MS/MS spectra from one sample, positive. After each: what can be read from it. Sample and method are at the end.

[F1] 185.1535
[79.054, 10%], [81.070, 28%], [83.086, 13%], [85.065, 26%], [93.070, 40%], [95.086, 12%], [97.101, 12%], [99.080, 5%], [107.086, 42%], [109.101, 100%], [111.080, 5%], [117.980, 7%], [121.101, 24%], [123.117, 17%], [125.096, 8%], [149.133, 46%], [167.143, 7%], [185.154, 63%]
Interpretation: C11H21O2+; most likely C11H20O2 as [M+H]+. No structure assigned. (p = 0.89). Retention 462 s.
Fragment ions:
  185.154 C11H21O2+ precursor
  167.143 C11H19O+ (loss of H2O)
  149.133 C11H17+ (loss of 2 H2O)
  125.096 C8H13O+ (loss of C3H8O)
  123.117 C9H15+ (loss of C2H6O2)
  121.101 C9H13+ (loss of C2H8O2)
  111.080 C7H11O+ (loss of C4H10O)
  109.101 C8H13+ (loss of C3H8O2)
  107.086 C8H11+ (loss of C3H10O2)
  99.080 C6H11O+ (loss of C5H10O)
  97.101 C7H13+ (loss of C4H8O2)
  95.086 C7H11+ (loss of C4H10O2)
  93.070 C7H9+ (loss of C4H12O2)
  85.065 C5H9O+ (loss of C6H12O)
  83.086 C6H11+ (loss of C5H10O2)
  81.070 C6H9+ (loss of C5H12O2)
  79.054 C6H7+ (loss of C5H14O2)

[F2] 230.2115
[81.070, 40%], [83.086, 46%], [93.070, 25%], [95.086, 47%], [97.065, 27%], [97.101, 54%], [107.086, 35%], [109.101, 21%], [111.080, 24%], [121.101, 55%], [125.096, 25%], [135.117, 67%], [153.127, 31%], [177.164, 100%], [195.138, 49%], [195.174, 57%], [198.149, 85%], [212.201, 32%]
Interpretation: Ion formula C13H28NO2+; adduct and structure open. (p = 1.00). Retention 459 s.
Fragment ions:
  212.201 C13H26NO+ (loss of H2O)
  195.174 C13H23O+ (loss of H2O + NH3)
  177.164 C13H21+ (loss of 2 H2O + NH3)
  153.127 C10H17O+ (loss of C3H11NO)
  135.117 C10H15+ (loss of C3H13NO2)
  125.096 C8H13O+ (loss of C5H15NO)
  121.101 C9H13+ (loss of C4H15NO2)
  111.080 C7H11O+ (loss of C6H17NO)
  109.101 C8H13+ (loss of C5H15NO2)
  107.086 C8H11+ (loss of C5H17NO2)
  97.101 C7H13+ (loss of C6H15NO2)
  97.065 C6H9O+ (loss of C7H19NO)
  95.086 C7H11+ (loss of C6H17NO2)
  93.070 C7H9+ (loss of C6H19NO2)
  83.086 C6H11+ (loss of C7H17NO2)
  81.070 C6H9+ (loss of C7H19NO2)

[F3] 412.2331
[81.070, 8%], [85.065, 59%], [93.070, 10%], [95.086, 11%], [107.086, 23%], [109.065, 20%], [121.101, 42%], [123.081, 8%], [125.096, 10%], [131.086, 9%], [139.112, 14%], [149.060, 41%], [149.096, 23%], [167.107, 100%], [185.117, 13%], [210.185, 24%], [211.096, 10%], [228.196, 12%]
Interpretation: Ion formula C21H34NO7+; adduct and structure open. (p = 0.90). Retention 459 s.
Fragment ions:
  228.196 C13H26NO2+ (loss of C8H8O5)
  211.096 C11H15O4+
  210.185 C13H24NO+
  185.117 C10H17O3+
  167.107 C10H15O2+
  149.096 C10H13O+
  149.060 C9H9O2+
  139.112 C9H15O+
  131.086 C10H11+
  125.096 C8H13O+
  123.081 C8H11O+
  121.101 C9H13+
  109.065 C7H9O+
  107.086 C8H11+
  95.086 C7H11+
  93.070 C7H9+
  85.065 C5H9O+
  81.070 C6H9+

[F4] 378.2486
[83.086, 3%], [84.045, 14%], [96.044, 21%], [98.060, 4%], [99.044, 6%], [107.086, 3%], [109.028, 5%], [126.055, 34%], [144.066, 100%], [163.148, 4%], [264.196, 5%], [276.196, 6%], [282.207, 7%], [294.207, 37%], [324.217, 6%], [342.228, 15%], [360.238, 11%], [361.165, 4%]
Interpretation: Ion formula C18H36NO7+; adduct and structure open. (p = 1.00). Retention 457 s.
Fragment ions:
  360.238 C18H34NO6+ (loss of H2O)
  342.228 C18H32NO5+ (loss of 2 H2O)
  324.217 C18H30NO4+ (loss of 3 H2O)
  294.207 C17H28NO3+ (loss of CH8O4)
  282.207 C16H28NO3+ (loss of C2H8O4)
  276.196 C17H26NO2+ (loss of CH10O5)
  264.196 C16H26NO2+ (loss of C2H10O5)
  144.066 C6H10NO3+
  126.055 C6H8NO2+
  109.028 C6H5O2+
  99.044 C5H7O2+
  96.044 C5H6NO+
  84.045 C4H6NO+

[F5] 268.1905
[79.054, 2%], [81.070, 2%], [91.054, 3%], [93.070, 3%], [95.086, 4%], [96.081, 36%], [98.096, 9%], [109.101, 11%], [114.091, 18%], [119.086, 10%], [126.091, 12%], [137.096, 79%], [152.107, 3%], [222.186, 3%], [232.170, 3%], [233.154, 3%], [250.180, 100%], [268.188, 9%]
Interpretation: Ion formula C15H26NO3+; adduct and structure open. (p = 1.00). Retention 476 s.
Fragment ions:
  268.188 C15H26NO3+ precursor
  250.180 C15H24NO2+ (loss of H2O)
  137.096 C9H13O+ (loss of C6H13NO2)
  126.091 C7H12NO+ (loss of C8H14O2)
  119.086 C9H11+ (loss of C6H15NO3)
  114.091 C6H12NO+ (loss of C9H14O2)
  109.101 C8H13+ (loss of C7H13NO3)
  98.096 C6H12N+ (loss of C9H14O3)
  96.081 C6H10N+ (loss of C9H16O3)
Candidates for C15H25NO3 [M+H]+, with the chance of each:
  25% 2-[1-[(2-oxoazepan-1-yl)methyl]cyclohexyl]acetic acid, O=C(O)CC1(CN2CCCCCC2=O)CCCCC1
  75% something else

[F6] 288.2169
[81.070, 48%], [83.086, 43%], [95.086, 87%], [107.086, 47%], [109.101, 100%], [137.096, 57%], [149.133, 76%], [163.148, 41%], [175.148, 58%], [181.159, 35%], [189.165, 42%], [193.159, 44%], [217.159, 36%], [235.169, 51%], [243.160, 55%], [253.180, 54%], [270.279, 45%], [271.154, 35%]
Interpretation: Ion formula C15H30NO4+; adduct and structure open. (p = 1.00). Retention 473 s.
Fragment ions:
  253.180 C15H25O3+ (loss of H2O + NH3)
  243.160 C13H23O4+ (loss of C2H7N)
  235.169 C15H23O2+ (loss of 2 H2O + NH3)
  217.159 C15H21O+ (loss of H9NO3)
  193.159 C13H21O+ (loss of C2H9NO3)
  189.165 C14H21+ (loss of CH9NO4)
  181.159 C12H21O+ (loss of C3H9NO3)
  175.148 C13H19+ (loss of C2H11NO4)
  163.148 C12H19+ (loss of C3H11NO4)
  149.133 C11H17+ (loss of C4H13NO4)
  137.096 C9H13O+ (loss of C6H17NO3)
  109.101 C8H13+ (loss of C7H17NO4)
  107.086 C8H11+ (loss of C7H19NO4)
  95.086 C7H11+ (loss of C8H19NO4)
  83.086 C6H11+
  81.070 C6H9+

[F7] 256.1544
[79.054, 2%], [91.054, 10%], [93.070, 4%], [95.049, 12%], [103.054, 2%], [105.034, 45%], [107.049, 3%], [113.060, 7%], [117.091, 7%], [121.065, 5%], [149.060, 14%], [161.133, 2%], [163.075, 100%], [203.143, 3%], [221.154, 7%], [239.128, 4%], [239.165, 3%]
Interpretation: C13H22NO4+; most likely C13H18O4 as [M+NH4]+. No structure assigned. Likely class: Benzene and substituted derivatives. (p = 0.98). Retention 464 s.
Fragment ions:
  163.075 C10H11O2+ (loss of C3H11NO2)
  121.065 C8H9O+ (loss of C5H13NO3)
  117.091 C6H13O2+ (loss of C7H9NO2)
  113.060 C6H9O2+ (loss of C7H13NO2)
  105.034 C7H5O+ (loss of C6H17NO3)
  95.049 C6H7O+ (loss of C7H15NO3)
  93.070 C7H9+ (loss of C6H13NO4)
  91.054 C7H7+ (loss of C6H15NO4)
Candidates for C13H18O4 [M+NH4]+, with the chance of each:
  8% 1-(2-hydroxypropoxy)propan-2-yl benzoate, CC(O)COCC(C)OC(=O)c1ccccc1
  5% 2-(2-hydroxypropoxy)propyl benzoate, CC(O)COC(C)COC(=O)c1ccccc1
  4% 3-(3-hydroxypropoxy)propyl benzoate, O=C(OCCCOCCCO)c1ccccc1
  83% something else

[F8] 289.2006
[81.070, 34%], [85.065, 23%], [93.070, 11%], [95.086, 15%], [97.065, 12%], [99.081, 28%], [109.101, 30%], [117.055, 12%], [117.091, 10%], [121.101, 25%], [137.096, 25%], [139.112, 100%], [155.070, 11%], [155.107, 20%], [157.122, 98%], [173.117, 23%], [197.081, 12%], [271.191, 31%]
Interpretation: Ion formula C15H29O5+; adduct and structure open. (p = 0.98). Retention 460 s.
Fragment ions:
  271.191 C15H27O4+ (loss of H2O)
  173.117 C9H17O3+ (loss of C6H12O2)
  157.122 C9H17O2+ (loss of C6H12O3)
  155.107 C9H15O2+ (loss of C6H14O3)
  155.070 C8H11O3+ (loss of C7H18O2)
  139.112 C9H15O+ (loss of C6H14O4)
  137.096 C9H13O+ (loss of C6H16O4)
  121.101 C9H13+ (loss of C6H16O5)
  117.091 C6H13O2+ (loss of C9H16O3)
  117.055 C5H9O3+ (loss of C10H20O2)
  109.101 C8H13+ (loss of C7H16O5)
  99.081 C6H11O+ (loss of C9H18O4)
  97.065 C6H9O+ (loss of C9H20O4)
  95.086 C7H11+ (loss of C8H18O5)
  93.070 C7H9+ (loss of C8H20O5)
  85.065 C5H9O+
  81.070 C6H9+

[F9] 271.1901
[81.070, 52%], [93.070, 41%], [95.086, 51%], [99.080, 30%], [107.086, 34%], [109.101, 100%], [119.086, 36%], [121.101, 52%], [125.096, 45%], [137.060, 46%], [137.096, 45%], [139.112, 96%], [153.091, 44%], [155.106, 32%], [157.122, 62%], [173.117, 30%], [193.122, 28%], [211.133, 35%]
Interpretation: Ion formula C15H27O4+; adduct and structure open. (p = 1.00). Retention 461 s.
Fragment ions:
  211.133 C12H19O3+ (loss of C3H8O)
  193.122 C12H17O2+ (loss of C3H10O2)
  173.117 C9H17O3+ (loss of C6H10O)
  157.122 C9H17O2+ (loss of C6H10O2)
  155.106 C9H15O2+ (loss of C6H12O2)
  153.091 C9H13O2+ (loss of C6H14O2)
  139.112 C9H15O+ (loss of C6H12O3)
  137.096 C9H13O+ (loss of C6H14O3)
  137.060 C8H9O2+ (loss of C7H18O2)
  125.096 C8H13O+ (loss of C7H14O3)
  121.101 C9H13+ (loss of C6H14O4)
  119.086 C9H11+ (loss of C6H16O4)
  109.101 C8H13+ (loss of C7H14O4)
  107.086 C8H11+ (loss of C7H16O4)
  99.080 C6H11O+ (loss of C9H16O3)
  95.086 C7H11+ (loss of C8H16O4)
  93.070 C7H9+ (loss of C8H18O4)
  81.070 C6H9+ (loss of C9H18O4)

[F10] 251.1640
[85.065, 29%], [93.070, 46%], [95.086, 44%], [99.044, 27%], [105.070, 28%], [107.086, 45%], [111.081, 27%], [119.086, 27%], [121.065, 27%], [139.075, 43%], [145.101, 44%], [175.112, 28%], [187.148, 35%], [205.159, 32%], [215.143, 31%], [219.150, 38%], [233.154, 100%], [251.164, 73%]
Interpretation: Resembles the [M+H-H2O]+ spectrum of artemisinin (CC1CCC2C(C)C(=O)OC3OC4(C)CCC1C32OO4, m/z 265.1434); the precursor differs by +H2 -O. Ion formula C15H23O3+. The formula is firmer than the structure. Retention 462 s.
Fragment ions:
  251.164 C15H23O3+ precursor
  233.154 C15H21O2+ (loss of H2O)
  215.143 C15H19O+ (loss of 2 H2O)
  205.159 C14H21O+ (loss of CH2O2)
  187.148 C14H19+ (loss of CH2O2 + H2O)
  175.112 C12H15O+ (loss of C3H8O2)
  145.101 C11H13+ (loss of C4H10O3)
  121.065 C8H9O+ (loss of C7H14O2)
  119.086 C9H11+ (loss of C6H12O3)
  111.081 C7H11O+ (loss of C8H12O2)
  107.086 C8H11+ (loss of C7H12O3)
  105.070 C8H9+ (loss of C7H14O3)
  99.044 C5H7O2+ (loss of C10H16O)
  95.086 C7H11+ (loss of C8H12O3)
  93.070 C7H9+ (loss of C8H14O3)
  85.065 C5H9O+ (loss of C10H14O2)

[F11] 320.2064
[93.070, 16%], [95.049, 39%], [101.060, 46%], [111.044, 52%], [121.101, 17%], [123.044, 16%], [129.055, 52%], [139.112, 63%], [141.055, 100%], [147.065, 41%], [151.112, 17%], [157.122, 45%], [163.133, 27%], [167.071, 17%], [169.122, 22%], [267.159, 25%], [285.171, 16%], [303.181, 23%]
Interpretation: C15H30NO6+; most likely C15H26O6 as [M+NH4]+. No structure assigned. (p = 0.96). Retention 475 s.
Fragment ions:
  267.159 C15H23O4+ (loss of 2 H2O + NH3)
  169.122 C10H17O2+ (loss of C5H13NO4)
  167.071 C9H11O3+ (loss of C6H19NO3)
  163.133 C8H19O3+ (loss of C7H11NO3)
  157.122 C9H17O2+ (loss of C6H13NO4)
  151.112 C10H15O+ (loss of C5H15NO5)
  147.065 C6H11O4+ (loss of C9H19NO2)
  141.055 C7H9O3+ (loss of C8H21NO3)
  139.112 C9H15O+ (loss of C6H15NO5)
  129.055 C6H9O3+ (loss of C9H21NO3)
  123.044 C7H7O2+ (loss of C8H23NO4)
  121.101 C9H13+ (loss of C6H17NO6)
  111.044 C6H7O2+
  101.060 C5H9O2+
  95.049 C6H7O+
  93.070 C7H9+

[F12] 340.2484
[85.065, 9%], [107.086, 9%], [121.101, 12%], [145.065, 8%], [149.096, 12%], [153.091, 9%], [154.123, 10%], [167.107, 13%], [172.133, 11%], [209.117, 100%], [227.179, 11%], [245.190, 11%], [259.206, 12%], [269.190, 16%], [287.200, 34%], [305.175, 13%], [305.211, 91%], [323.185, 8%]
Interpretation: C19H34NO4+; most likely C19H30O4 as [M+NH4]+. No structure assigned. (p = 0.93). Retention 472 s.
Fragment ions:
  305.211 C19H29O3+ (loss of H2O + NH3)
  287.200 C19H27O2+ (loss of 2 H2O + NH3)
  269.190 C19H25O+ (loss of H9NO3)
  259.206 C18H27O+ (loss of CH7NO3)
  245.190 C17H25O+ (loss of C2H9NO3)
  227.179 C17H23+ (loss of C2H11NO4)
  209.117 C12H17O3+ (loss of C7H17NO)
  172.133 C9H18NO2+ (loss of C10H16O2)
  167.107 C10H15O2+ (loss of C9H19NO2)
  154.123 C9H16NO+ (loss of C10H18O3)
  153.091 C9H13O2+ (loss of C10H21NO2)
  149.096 C10H13O+ (loss of C9H21NO3)
  145.065 C10H9O+ (loss of C9H25NO3)
  121.101 C9H13+
  107.086 C8H11+
  85.065 C5H9O+

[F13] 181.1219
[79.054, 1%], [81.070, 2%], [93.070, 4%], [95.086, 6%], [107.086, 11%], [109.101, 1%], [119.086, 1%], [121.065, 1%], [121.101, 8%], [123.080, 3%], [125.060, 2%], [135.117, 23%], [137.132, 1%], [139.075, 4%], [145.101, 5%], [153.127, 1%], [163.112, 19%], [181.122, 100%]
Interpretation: [M+H]+ of Dihydroactinidiolide (C11H16O2); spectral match. CC12CCCC(C)(C)C1=CC(=O)O2. (Benzofurans). Retention 478 s.
Fragment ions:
  181.122 C11H17O2+ precursor
  163.112 C11H15O+ (loss of H2O)
  153.127 C10H17O+ (loss of CO)
  145.101 C11H13+ (loss of 2 H2O)
  139.075 C8H11O2+ (loss of C3H6)
  137.132 C10H17+ (loss of CO2)
  135.117 C10H15+ (loss of CH2O2)
  125.060 C7H9O2+ (loss of C4H8)
  123.080 C8H11O+ (loss of C3H6O)
  121.101 C9H13+ (loss of C2H4O2)
  121.065 C8H9O+ (loss of C3H8O)
  119.086 C9H11+ (loss of C2H6O2)
  109.101 C8H13+ (loss of C3H4O2)
  107.086 C8H11+ (loss of C3H6O2)
  95.086 C7H11+ (loss of C4H6O2)
  93.070 C7H9+ (loss of C4H8O2)
  81.070 C6H9+ (loss of C5H8O2)
  79.054 C6H7+ (loss of C5H10O2)

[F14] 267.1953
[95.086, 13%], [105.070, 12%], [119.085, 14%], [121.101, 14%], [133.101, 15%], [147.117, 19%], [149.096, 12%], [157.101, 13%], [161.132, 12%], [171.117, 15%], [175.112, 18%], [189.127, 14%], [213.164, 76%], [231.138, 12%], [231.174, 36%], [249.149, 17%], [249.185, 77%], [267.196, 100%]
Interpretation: C16H27O3+; most likely C16H26O3 as [M+H]+. No structure assigned. (p = 0.93). Retention 460 s.
Fragment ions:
  267.196 C16H27O3+ precursor
  249.185 C16H25O2+ (loss of H2O)
  231.174 C16H23O+ (loss of 2 H2O)
  213.164 C16H21+ (loss of 3 H2O)
  189.127 C13H17O+ (loss of C3H10O2)
  171.117 C13H15+ (loss of C3H12O3)
  161.132 C12H17+ (loss of C4H10O3)
  149.096 C10H13O+ (loss of C6H14O2)
  147.117 C11H15+ (loss of C5H12O3)
  133.101 C10H13+ (loss of C6H14O3)
  121.101 C9H13+ (loss of C7H14O3)
  119.085 C9H11+ (loss of C7H16O3)
  105.070 C8H9+ (loss of C8H18O3)
  95.086 C7H11+ (loss of C9H16O3)

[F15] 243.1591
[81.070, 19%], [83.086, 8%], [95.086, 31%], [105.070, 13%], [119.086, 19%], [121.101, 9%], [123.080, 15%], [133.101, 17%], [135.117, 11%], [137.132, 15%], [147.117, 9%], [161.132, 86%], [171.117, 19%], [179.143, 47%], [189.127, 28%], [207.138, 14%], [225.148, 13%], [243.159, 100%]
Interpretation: Ion formula C13H23O4+; adduct and structure open. Likely class: Fatty Acyls. (p = 1.00). Retention 473 s.
Fragment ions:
  243.159 C13H23O4+ precursor
  225.148 C13H21O3+ (loss of H2O)
  207.138 C13H19O2+ (loss of 2 H2O)
  189.127 C13H17O+ (loss of 3 H2O)
  179.143 C12H19O+ (loss of CH2O2 + H2O)
  171.117 C13H15+ (loss of H8O4)
  161.132 C12H17+ (loss of CH6O4)
  147.117 C11H15+ (loss of C2H8O4)
  137.132 C10H17+ (loss of C3H6O4)
  135.117 C10H15+ (loss of C3H8O4)
  133.101 C10H13+ (loss of C3H10O4)
  123.080 C8H11O+ (loss of C5H12O3)
  121.101 C9H13+ (loss of C4H10O4)
  119.086 C9H11+ (loss of C4H12O4)
  105.070 C8H9+ (loss of C5H14O4)
  95.086 C7H11+ (loss of C6H12O4)
  83.086 C6H11+ (loss of C7H12O4)
  81.070 C6H9+ (loss of C7H14O4)

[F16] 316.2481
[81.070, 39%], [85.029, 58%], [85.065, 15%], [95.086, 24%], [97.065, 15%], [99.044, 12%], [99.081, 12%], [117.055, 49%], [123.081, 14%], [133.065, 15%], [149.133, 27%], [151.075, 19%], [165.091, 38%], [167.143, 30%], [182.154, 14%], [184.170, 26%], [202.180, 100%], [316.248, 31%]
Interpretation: Ion formula C17H34NO4+; adduct and structure open. (p = 0.94). Retention 474 s.
Fragment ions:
  316.248 C17H34NO4+ precursor
  202.180 C11H24NO2+ (loss of C6H10O2)
  184.170 C11H22NO+ (loss of C6H12O3)
  182.154 C11H20NO+ (loss of C6H14O3)
  167.143 C11H19O+ (loss of C6H15NO3)
  165.091 C10H13O2+ (loss of C7H21NO2)
  151.075 C9H11O2+ (loss of C8H23NO2)
  149.133 C11H17+ (loss of C6H17NO4)
  133.065 C9H9O+ (loss of C8H25NO3)
  123.081 C8H11O+ (loss of C9H23NO3)
  117.055 C5H9O3+ (loss of C12H25NO)
  99.081 C6H11O+
  99.044 C5H7O2+
  97.065 C6H9O+
  95.086 C7H11+
  85.065 C5H9O+
  85.029 C4H5O2+
  81.070 C6H9+

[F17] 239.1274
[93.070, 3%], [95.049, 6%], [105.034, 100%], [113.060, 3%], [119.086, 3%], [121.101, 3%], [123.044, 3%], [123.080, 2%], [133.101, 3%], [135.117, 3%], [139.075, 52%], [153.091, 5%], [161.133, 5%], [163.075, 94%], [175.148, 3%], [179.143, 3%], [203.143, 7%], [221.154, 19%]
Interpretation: C13H19O4+; most likely C13H18O4 as [M+H]+. No structure assigned. Likely class: Benzene and substituted derivatives. (p = 0.95). Retention 480 s.
Fragment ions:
  163.075 C10H11O2+ (loss of C3H8O2)
  161.133 C12H17+ (loss of CH2O4)
  153.091 C9H13O2+ (loss of C4H6O2)
  139.075 C8H11O2+ (loss of C5H8O2)
  105.034 C7H5O+ (loss of C6H14O3)
  95.049 C6H7O+ (loss of C7H12O3)

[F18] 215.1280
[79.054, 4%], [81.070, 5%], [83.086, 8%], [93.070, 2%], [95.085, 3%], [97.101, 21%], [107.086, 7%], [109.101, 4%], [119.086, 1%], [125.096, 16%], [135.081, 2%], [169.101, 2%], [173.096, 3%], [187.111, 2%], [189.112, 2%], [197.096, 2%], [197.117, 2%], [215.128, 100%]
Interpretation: Ion formula C11H19O4+; adduct and structure open. (p = 1.00). Retention 468 s.
Fragment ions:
  215.128 C11H19O4+ precursor
  197.117 C11H17O3+ (loss of H2O)
  189.112 C9H17O4+ (loss of C2H2)
  135.081 C9H11O+ (loss of C2H8O3)
  125.096 C8H13O+ (loss of C3H6O3)
  119.086 C9H11+ (loss of C2H8O4)
  109.101 C8H13+ (loss of C3H6O4)
  107.086 C8H11+ (loss of C3H8O4)
  97.101 C7H13+ (loss of C4H6O4)
  95.085 C7H11+ (loss of C4H8O4)
  93.070 C7H9+ (loss of C4H10O4)
  83.086 C6H11+ (loss of C5H8O4)
  81.070 C6H9+ (loss of C5H10O4)
  79.054 C6H7+ (loss of C5H12O4)

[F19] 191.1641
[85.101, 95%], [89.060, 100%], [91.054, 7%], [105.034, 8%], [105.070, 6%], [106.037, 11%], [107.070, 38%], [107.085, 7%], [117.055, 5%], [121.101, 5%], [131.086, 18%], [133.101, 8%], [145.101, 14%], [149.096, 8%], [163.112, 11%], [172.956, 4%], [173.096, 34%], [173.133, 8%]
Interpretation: C10H23O3+; most likely C10H22O3 as [M+H]+. No structure assigned. Likely class: Organooxygen compounds. (p = 0.98). Retention 456 s.
Fragment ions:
  121.101 C9H13+ (loss of CH10O3)
  107.085 C8H11+ (loss of C2H12O3)
  107.070 C4H11O3+ (loss of C6H12)
  89.060 C4H9O2+ (loss of C6H14O)
  85.101 C6H13+ (loss of C4H10O3)
Candidates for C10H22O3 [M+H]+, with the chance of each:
  29% 2-[2-(Hexyloxy)ethoxy]ethanol, CCCCCCOCCOCCO
  4% 2-[2-(3-methylpentoxy)ethoxy]ethanol, CCC(C)CCOCCOCCO
  67% something else

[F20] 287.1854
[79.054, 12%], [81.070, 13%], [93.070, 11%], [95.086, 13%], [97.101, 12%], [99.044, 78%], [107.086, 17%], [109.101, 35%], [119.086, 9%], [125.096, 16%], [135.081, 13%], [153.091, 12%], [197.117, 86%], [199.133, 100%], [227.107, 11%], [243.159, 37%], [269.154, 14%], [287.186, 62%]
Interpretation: Ion formula probably C15H27O5+. (p = 0.84). Retention 469 s.
Fragment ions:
  287.186 C15H27O5+ precursor
  243.159 C13H23O4+ (loss of C2H4O)
  199.133 C11H19O3+ (loss of C4H8O2)
  197.117 C11H17O3+ (loss of C4H10O2)
  153.091 C9H13O2+ (loss of C6H14O3)
  135.081 C9H11O+ (loss of C6H16O4)
  125.096 C8H13O+ (loss of C7H14O4)
  119.086 C9H11+ (loss of C6H16O5)
  109.101 C8H13+ (loss of C7H14O5)
  107.086 C8H11+ (loss of C7H16O5)
  99.044 C5H7O2+ (loss of C10H20O3)
  97.101 C7H13+ (loss of C8H14O5)
  95.086 C7H11+ (loss of C8H16O5)
  93.070 C7H9+ (loss of C8H18O5)
  81.070 C6H9+
  79.054 C6H7+

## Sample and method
Source given for the study: environmental samples
Instrument: Q Exactive
Study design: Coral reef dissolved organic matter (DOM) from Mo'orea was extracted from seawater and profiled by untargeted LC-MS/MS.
Material: seawater DOM (PPL extract)
Setting: coral reef, Mo'orea
Method: Q Exactive LC-MS/MS, PPL extract
Dataset: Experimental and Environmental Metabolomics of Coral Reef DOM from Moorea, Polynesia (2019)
